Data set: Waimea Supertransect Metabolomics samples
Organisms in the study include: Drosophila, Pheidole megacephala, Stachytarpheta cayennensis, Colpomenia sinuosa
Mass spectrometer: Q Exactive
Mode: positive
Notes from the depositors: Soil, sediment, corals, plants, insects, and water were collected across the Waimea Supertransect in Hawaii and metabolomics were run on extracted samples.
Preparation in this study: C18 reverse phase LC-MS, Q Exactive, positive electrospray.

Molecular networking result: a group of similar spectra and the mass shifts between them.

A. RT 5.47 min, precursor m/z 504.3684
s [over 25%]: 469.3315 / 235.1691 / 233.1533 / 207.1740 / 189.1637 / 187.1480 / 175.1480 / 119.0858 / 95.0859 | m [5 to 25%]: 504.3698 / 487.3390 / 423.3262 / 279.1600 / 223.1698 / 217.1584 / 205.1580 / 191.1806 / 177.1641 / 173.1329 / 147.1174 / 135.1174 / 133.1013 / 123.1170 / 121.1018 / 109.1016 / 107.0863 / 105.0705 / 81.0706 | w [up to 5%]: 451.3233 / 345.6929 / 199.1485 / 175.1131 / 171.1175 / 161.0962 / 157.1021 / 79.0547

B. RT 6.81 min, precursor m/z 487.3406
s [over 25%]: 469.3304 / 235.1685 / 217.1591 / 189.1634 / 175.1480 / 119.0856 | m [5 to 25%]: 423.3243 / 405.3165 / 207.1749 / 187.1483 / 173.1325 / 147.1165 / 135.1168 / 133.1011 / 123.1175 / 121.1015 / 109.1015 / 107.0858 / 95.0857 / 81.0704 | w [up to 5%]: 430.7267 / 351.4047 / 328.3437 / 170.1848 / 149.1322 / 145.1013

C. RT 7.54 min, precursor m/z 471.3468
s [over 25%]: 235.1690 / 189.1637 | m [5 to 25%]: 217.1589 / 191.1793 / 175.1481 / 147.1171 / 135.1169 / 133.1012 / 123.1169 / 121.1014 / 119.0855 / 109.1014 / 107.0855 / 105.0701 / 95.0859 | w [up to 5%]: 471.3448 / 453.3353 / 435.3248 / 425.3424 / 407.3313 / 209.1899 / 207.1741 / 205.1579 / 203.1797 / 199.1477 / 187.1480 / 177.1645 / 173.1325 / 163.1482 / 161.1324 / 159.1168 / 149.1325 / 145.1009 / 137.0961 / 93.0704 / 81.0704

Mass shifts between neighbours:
B - C: 15.9938 (+O)
A - C: 33.0216 (+H3NO)

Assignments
C: C30H46O4, [M+H]+: enoxolone or an isomer (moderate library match). CC1(C(=O)O)CCC2(C)CCC3(C)C(=CC(=O)C4C5(C)CCC(O)C(C)(C)C5CCC43C)C2C1 Could also be CC1(C(=O)O)CCC2(C)CCC3(C)C(=C2C1)CC(=O)C1C2(C)CCC(O)C(C)(C)C2CCC13C. Belongs to Prenol lipids.
B: Assigned ions: 469.3304 C30H45O4+, 235.1685 C15H23O2+, 189.1634 C14H21+. C30H47O5+; most likely C30H46O5 as [M+H]+. No structure assigned. Likely class: Prenol lipids. Confidence 0.91.
A: Main product ions: 207.1740 C14H23O+, 189.1637 C14H21+, 175.1480 C13H19+, 119.0858 C9H11+. Composition C30H50NO5+; not identified further. Likely class: Prenol lipids. Confidence 1.00.
